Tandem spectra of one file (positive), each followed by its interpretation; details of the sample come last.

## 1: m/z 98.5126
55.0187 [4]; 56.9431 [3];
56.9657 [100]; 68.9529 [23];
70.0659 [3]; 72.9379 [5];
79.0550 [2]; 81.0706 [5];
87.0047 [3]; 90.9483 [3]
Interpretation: No annotation. Elutes at 6.3 min. Collision energy 55.

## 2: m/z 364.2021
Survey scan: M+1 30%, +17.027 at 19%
70.0659 [3]; 84.0814 [15] = C5H10N+;
86.0972 [2]; 98.0971 [16] = C6H12N+;
178.0780 [34] = C14H10+•; 179.0858 [100] = C14H11+;
180.0892 [6]; 202.8649 [7];
244.1126 [2]; 304.8672 [4]
Interpretation: Best ion formula, uncertain: C22H26N3O2+. Elutes at 6.5 min. Collision energy 55.

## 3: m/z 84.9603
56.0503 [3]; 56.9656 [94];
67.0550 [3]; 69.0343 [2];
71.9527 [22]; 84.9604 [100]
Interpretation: Not annotated. Elutes at 6.5 min. Collision energy 55.

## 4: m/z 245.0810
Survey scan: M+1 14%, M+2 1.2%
107.0496 [48] = C7H7O+; 120.0811 [8];
123.0444 [33] = C7H7O2+; 135.0443 [11] = C8H7O2+;
137.0235 [7] = C7H5O3+; 153.0703 [9] = C12H9+ (loss of C2H4O4);
181.0650 [22] = C13H9O+ (loss of CH2O2 + H2O); 199.0756 [100] = C13H11O2+ (loss of CH2O2);
200.0788 [6]; 218.0967 [7]
Interpretation: Ion C14H13O4+, likely [M+H]+ of C14H12O4; structure open. Likely class: Stilbenes. Elutes at 6.6 min. Collision energy 55.
Possible structures for C14H12O4 [M+H]+ (probability): O=C(Cc1ccc(O)cc1)c1ccc(O)cc1O, p=38% | none of these, p=62%

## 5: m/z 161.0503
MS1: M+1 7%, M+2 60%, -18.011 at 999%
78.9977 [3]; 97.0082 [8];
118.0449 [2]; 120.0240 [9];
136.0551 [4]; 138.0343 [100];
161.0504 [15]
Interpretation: Not annotated. Elutes at 6.6 min. Collision energy 55.

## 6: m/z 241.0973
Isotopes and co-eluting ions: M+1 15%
84.9604 [13]; 167.0606 [30] = C11H7N2+ (loss of C3H6O2);
169.0763 [15] = C11H9N2+ (loss of C3H4O2); 179.0860 [6];
185.0712 [81] = C11H9N2O+ (loss of C3H4O); 193.0762 [18] = C13H9N2+ (loss of CH4O2);
206.0846 [6]; 211.0869 [100] = C13H11N2O+ (loss of CH2O);
223.0868 [56] = C14H11N2O+ (loss of H2O); 237.0247 [8]
Interpretation: Ion C14H13N2O2+, likely [M+H]+ of C14H12N2O2; structure open. Elutes at 6.6 min. Collision energy 55.
Possible structures for C14H12N2O2 [M+H]+ (probability): 3-hydroxy-1-(9H-pyrido[3,4-b]indol-1-yl)propan-1-one, O=C(CCO)c1nccc2c1[nH]c1ccccc12 (in silico), p=18% | none of these, p=82%

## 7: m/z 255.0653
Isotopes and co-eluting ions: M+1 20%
97.0082 [24]; 163.0392 [38] = C9H7O3+ (loss of C6H4O);
165.0702 [21] = C13H9+ (loss of C2H2O4); 181.0652 [32] = C13H9O+ (loss of C2H2O3);
199.0758 [36] = C13H11O2+ (loss of C2O2); 225.0549 [100] = C14H9O3+ (loss of CH2O);
227.0704 [71] = C14H11O3+ (loss of CO); 232.0550 [24];
232.9218 [59]; 255.0655 [70] = C15H11O4+ (precursor)
Interpretation: The ion is C15H11O4+. Elutes at 6.6 min. Collision energy 55.

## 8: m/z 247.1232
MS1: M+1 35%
130.0654 [95] = C9H8N+; 149.0236 [8];
166.0500 [8]; 200.0792 [6];
220.1127 [5] = C16H14N+ (loss of HCN); 230.0967 [5] = C17H12N+ (loss of NH3);
231.0920 [17] = C16H11N2+ (loss of CH4); 232.0998 [100] = C16H12N2+•;
233.1033 [8]; 247.1236 [15] = C17H15N2+ (precursor)
Interpretation: Ion C17H15N2+, likely [M+H]+ of C17H14N2; structure open. Likely class: Indoles and derivatives. Elutes at 6.7 min. Collision energy 55.
Possible structures for C17H14N2 [M+H]+ (probability): 3-(1H-indol-3-yl)-2-methyl-1H-indole, Cc1[nH]c2ccccc2c1-c1c[nH]c2ccccc12, p=13% | 2-(1H-indol-2-yl)-3-methyl-1H-indole, Cc1c(-c2cc3ccccc3[nH]2)[nH]c2ccccc12, p=3% | 3-(1H-indol-3-yl)-7-methyl-1H-indole, Cc1cccc2c(-c3c[nH]c4ccccc34)c[nH]c12, p=3% | none of these, p=81%

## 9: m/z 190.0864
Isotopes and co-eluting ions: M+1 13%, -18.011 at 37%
105.9635 [4]; 117.0703 [8];
118.0655 [20] = C8H8N+ (loss of C3H4O2); 130.0654 [100] = C9H8N+ (loss of C2H4O2);
131.0686 [3]; 132.0811 [6] = C9H10N+ (loss of C2H2O2);
143.0732 [10]; 144.0810 [79] = C10H10N+ (loss of CH2O2);
160.0759 [4] = C10H10NO+ (loss of CH2O); 172.0759 [5] = C11H10NO+ (loss of H2O)
Interpretation: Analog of 2-hydroxy-3-(1H-indol-3-yl)butanoic acid (CC(c1c[nH]c2ccccc12)C(O)C(=O)O); mass difference -30.0106, -CH2O. (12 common, 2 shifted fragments) Formula C11H11NO2, [M+H]+. The scaffold is a hypothesis. Elutes at 6.7 min. Collision energy 55.

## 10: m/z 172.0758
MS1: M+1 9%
72.0452 [6] = C3H6NO+; 97.0082 [8];
117.0703 [15] = C9H9+ (loss of C2HNO); 121.9583 [4];
130.0655 [6] = C9H8N+ (loss of C2H2O); 143.0732 [27] = C10H9N+•;
144.0810 [100] = C10H10N+ (loss of CO); 145.0651 [7] = C10H9O+ (loss of HCN);
154.0652 [5] = C11H8N+ (loss of H2O); 172.0759 [13] = C11H10NO+ (precursor)
Interpretation: The ion is C11H10NO+. Elutes at 6.7 min. Collision energy 55.
Possible structures for C11H9NO [M+H]+ (probability): 2-(1H-indol-3-yl)prop-2-enal, C=C(C=O)c1c[nH]c2ccccc12, p=34% | none of these, p=66%

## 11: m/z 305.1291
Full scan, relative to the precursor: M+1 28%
118.0655 [15] = C8H8N+; 130.0654 [100] = C9H8N+;
132.0449 [26] = C8H6NO+; 144.0811 [75] = C10H10N+;
160.0759 [14] = C10H10NO+; 170.0600 [11] = C11H8NO+;
172.0762 [24] = C11H10NO+; 179.0856 [12] = C14H11+;
216.0813 [13] = C16H10N+ (loss of C3H7NO2); 243.0913 [13]
Interpretation: Ion C19H17N2O2+, likely [M+H]+ of C19H16N2O2; structure open. Likely class: Indoles and derivatives. Elutes at 6.7 min. Collision energy 55.

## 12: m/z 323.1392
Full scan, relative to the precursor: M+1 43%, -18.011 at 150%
81.0707 [100] = C6H9+; 84.0815 [59] = C5H10N+;
102.0919 [64] = C5H12NO+; 118.0656 [64] = C8H8N+;
130.0654 [78] = C9H8N+; 144.0811 [36] = C10H10N+;
145.0500 [45]; 178.0780 [76] = C14H10+•;
179.0861 [95] = C14H11+; 202.1078 [54]
Interpretation: The ion is C19H19N2O3+. Another ion of the same compound would help confirm this. Elutes at 6.8 min. Collision energy 55.

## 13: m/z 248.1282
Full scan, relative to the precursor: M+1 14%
55.0551 [18] = C4H7+; 79.0549 [18] = C6H7+;
83.0862 [14] = C6H11+; 105.0339 [15] = C7H5O+;
121.0286 [5] = C7H5O2+; 123.0444 [19] = C7H7O2+;
130.0653 [6] = C9H8N+; 149.0235 [100] = C8H5O3+ (loss of C6H13N);
166.0501 [91] = C8H8NO3+ (loss of C6H10); 232.0999 [6]
Interpretation: Ion C14H18NO3+, likely [M+H]+ of C14H17NO3; structure open. Likely class: Benzene and substituted derivatives. Elutes at 6.8 min. Collision energy 55.

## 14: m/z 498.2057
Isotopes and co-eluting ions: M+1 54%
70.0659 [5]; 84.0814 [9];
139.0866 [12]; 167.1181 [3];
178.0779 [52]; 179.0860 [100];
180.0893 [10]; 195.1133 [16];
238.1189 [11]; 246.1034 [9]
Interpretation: Not annotated. Elutes at 6.9 min. Collision energy 55.

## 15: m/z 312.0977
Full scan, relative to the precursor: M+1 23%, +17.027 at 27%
81.0704 [4] = C6H9+; 154.0653 [6] = C11H8N+;
178.0781 [7]; 179.0860 [12] = C14H11+;
181.0763 [58] = C12H9N2+; 182.0605 [4];
209.0715 [10] = C13H9N2O+; 227.0817 [100] = C13H11N2O2+ (loss of C3H3NO2);
228.0849 [6]; 255.0760 [5]
Interpretation: Ion C16H14N3O4+, likely [M+H]+ of C16H13N3O4; structure open. Elutes at 6.9 min. Collision energy 55.
Possible structures for C16H13N3O4 [M+H]+ (probability): CC(=O)c1nc(C(=O)NCC(=O)O)cc2c1[nH]c1ccccc12 (in silico), p=17% | none of these, p=83%

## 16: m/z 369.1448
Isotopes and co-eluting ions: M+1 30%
84.0451 [45] = C4H6NO+; 130.0502 [18] = C5H8NO3+;
178.0780 [51] = C14H10+•; 179.0859 [100] = C14H11+;
180.0892 [6]
Interpretation: Ion C20H21N2O5+, likely [M+H]+ of C20H20N2O5; structure open. Likely class: Carboxylic acids and derivatives. Elutes at 6.9 min. Collision energy 55.
Possible structures (probability): Fmoc-glutamine, NC(=O)CCC(NC(=O)OCC1c2ccccc2-c2ccccc21)C(=O)O as [M+H]+, p=50% | O=C(O)C1CCC(=O)N1C(=O)OCC1c2ccccc2-c2ccccc21 as [M+NH4]+, p=4% | O=C1CC(C(=O)O)N(C(=O)OCC2c3ccccc3-c3ccccc32)C1 as [M+NH4]+, p=3% | none of these, p=43%

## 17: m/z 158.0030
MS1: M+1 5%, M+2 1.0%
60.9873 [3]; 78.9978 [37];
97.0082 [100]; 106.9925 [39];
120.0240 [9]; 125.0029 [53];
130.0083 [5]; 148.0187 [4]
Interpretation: No confident match or formula. Elutes at 6.9 min. Collision energy 55.

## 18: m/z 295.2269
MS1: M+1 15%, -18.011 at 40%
55.0187 [58]; 55.0551 [64] = C4H7+;
67.0550 [100] = C5H7+; 79.0549 [63] = C6H7+;
81.0706 [82] = C6H9+; 91.0548 [63] = C7H7+;
93.0705 [73] = C7H9+; 95.0862 [72] = C7H11+;
178.0780 [72]; 179.0863 [70]
Interpretation: C18H30O3, [M+H]+: FA 18:3;O or an isomer (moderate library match). Belongs to fatty acid. Elutes at 7.0 min. Collision energy 55.

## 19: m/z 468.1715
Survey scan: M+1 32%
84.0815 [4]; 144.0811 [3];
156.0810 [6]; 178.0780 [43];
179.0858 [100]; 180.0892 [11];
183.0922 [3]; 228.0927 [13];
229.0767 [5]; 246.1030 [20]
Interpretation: No confident match or formula. Elutes at 7.0 min. Collision energy 55.

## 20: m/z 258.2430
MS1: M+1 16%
55.0551 [30] = C4H7+; 56.0504 [76] = C3H6N+;
57.0707 [60] = C4H9+; 60.0452 [46] = C2H6NO+;
69.0706 [38] = C5H9+; 81.0705 [30] = C6H9+;
86.0607 [32] = C4H8NO+; 212.2375 [46] = C14H30N+ (loss of CH2O2);
228.2325 [100] = C14H30NO+ (loss of CH2O); 240.2327 [28] = C15H30NO+ (loss of H2O)
Interpretation: The ion is C15H32NO2+. Elutes at 7.1 min. Collision energy 55.

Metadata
Source: Bacteroides fragilis
Instrument: Thermo Q-Exactive HF
Study design: Stable isotope-resolved metabolomics of polyamine biosynthesis by gut microbes. Fecal microbes from healthy humans and mice, and single Bacteroides strains, were incubated anaerobically with 13C-labelled inulin. Human and mouse microbiomes are compared.
Method: Fmoc-derivatization-LC-HRMS
Material: microbial cells
Treatment: 13C-labelled inulin tracer
Time: 24 h
Strain: ATCC 25285
Project: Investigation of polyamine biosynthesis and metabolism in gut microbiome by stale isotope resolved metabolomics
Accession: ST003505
